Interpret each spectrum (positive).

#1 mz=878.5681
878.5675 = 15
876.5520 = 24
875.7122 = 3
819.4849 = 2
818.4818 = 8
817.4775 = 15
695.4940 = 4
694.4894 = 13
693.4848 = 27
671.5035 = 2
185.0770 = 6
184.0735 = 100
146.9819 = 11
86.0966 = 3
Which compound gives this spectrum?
[M+H]+ of PC 44:12, C52H80NO8P. (p = 0.93). Observed at 636 s.

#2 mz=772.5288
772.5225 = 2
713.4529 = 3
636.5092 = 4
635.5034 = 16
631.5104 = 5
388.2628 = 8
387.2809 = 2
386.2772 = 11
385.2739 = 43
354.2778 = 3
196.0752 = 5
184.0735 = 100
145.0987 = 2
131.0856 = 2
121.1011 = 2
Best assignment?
Composition C45H75NO7P+; not identified further. Likely class: Glycerophospholipids. (p = 0.97). Observed at 637 s.
Assigned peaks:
196.0752: C13H10NO+
385.2739: C25H37O3+
631.5104: C43H67O3+

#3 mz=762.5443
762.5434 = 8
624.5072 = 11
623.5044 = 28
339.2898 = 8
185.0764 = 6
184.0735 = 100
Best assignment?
Level 3: PC O-36:7 | C44H76NO7P | [M+H]+. Observed at 639 s.
Assigned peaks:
339.2898: C21H39O3+
762.5434: C44H77NO7P+ precursor

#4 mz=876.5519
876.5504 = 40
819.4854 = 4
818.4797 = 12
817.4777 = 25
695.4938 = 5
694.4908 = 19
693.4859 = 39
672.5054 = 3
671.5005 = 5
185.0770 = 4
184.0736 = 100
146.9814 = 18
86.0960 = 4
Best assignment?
Composition C50H80NNaO8P+; not identified further. (p = 0.95). Observed at 639 s.
Assigned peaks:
86.0960: C5H12N+
146.9814: C2H5NaO4P+
817.4777: C47H71NaO8P+ (loss of C3H9N)
876.5504: C50H80NNaO8P+ precursor

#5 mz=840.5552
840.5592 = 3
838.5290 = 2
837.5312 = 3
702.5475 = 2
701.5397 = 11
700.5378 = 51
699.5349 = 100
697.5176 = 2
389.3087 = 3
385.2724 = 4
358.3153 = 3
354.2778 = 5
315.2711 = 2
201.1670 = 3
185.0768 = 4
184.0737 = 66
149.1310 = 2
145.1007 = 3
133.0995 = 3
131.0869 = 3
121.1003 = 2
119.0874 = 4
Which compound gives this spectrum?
Composition C49H79NO8P+; not identified further. Likely class: Glycerophospholipids. (p = 0.99). Observed at 642 s.
Assigned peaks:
699.5349: C47H71O4+
840.5592: C49H79NO8P+ precursor

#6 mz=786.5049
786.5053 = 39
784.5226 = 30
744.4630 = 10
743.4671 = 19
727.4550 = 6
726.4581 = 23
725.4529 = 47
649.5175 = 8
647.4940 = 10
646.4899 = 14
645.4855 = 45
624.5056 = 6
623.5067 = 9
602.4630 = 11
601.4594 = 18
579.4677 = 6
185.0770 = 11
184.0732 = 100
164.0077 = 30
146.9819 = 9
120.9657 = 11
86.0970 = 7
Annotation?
Composition C43H74NNaO8P+; not identified further. (p = 0.91). Observed at 644 s.
Assigned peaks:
86.0970: C5H12N+
146.9819: C2H5NaO4P+
164.0077: C2H8NNaO4P+
623.5067: C41H67O4+
649.5175: C41H70NaO4+
725.4529: C41H67NaO7P+ (loss of C2H7NO)
786.5053: C43H74NNaO8P+ precursor

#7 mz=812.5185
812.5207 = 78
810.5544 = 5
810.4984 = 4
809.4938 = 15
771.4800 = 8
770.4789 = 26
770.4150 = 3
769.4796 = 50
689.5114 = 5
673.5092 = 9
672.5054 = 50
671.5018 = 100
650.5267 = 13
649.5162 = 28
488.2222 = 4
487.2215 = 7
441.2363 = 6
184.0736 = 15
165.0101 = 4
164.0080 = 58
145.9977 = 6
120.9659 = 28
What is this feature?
Composition C45H76NNaO8P+; not identified further. (p = 0.94). Observed at 686 s.
Assigned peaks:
145.9977: C2H6NNaO3P+
164.0080: C2H8NNaO4P+
487.2215: C25H37NaO6P+
769.4796: C43H71NaO8P+ (loss of C2H5N)
812.5207: C45H76NNaO8P+ precursor

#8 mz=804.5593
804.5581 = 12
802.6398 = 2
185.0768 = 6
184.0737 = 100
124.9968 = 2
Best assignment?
PC 38:7, C46H78NO8P, [M+H]+; phosphatidylcholine by its class-specific fragments. Observed at 692 s.

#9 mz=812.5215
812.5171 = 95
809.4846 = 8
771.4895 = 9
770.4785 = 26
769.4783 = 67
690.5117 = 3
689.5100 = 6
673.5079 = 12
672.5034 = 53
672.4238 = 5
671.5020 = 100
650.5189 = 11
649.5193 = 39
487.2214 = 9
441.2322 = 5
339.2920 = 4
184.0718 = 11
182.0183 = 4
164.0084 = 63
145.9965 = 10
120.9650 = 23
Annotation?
Composition C45H76NNaO8P+; not identified further. (p = 0.94). Observed at 717 s.
Assigned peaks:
164.0084: C2H8NNaO4P+
182.0183: C2H10NNaO5P+
487.2214: C25H37NaO6P+
769.4783: C43H71NaO8P+ (loss of C2H5N)
771.4895: C43H73NaO8P+ (loss of C2H3N)
812.5171: C45H76NNaO8P+ precursor

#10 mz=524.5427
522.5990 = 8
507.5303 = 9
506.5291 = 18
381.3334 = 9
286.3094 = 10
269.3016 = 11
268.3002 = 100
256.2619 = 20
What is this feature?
Ion C34H70NO2+, likely [M+H]+ of C34H69NO2; structure open. (p = 0.98). Observed at 735 s.
Assigned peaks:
268.3002: C18H38N+
286.3094: C18H40NO+
506.5291: C34H68NO+ (loss of H2O)
Candidates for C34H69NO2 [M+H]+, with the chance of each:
30% N-[(2S,3R)-3-hydroxyoctadecan-2-yl]hexadecanamide, CCCCCCCCCCCCCCCC(=O)NC(C)C(O)CCCCCCCCCCCCCCC
70% not listed

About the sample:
Source given for the study: food metagenome
Mass spectrometer: maXis
Preparation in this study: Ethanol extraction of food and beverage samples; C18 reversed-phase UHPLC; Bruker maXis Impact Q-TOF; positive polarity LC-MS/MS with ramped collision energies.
Extract: ethanol
Material: food and beverage
Method: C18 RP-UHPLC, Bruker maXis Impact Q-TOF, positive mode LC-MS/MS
Study: Global Foodomics dataset 3500
Tags: food
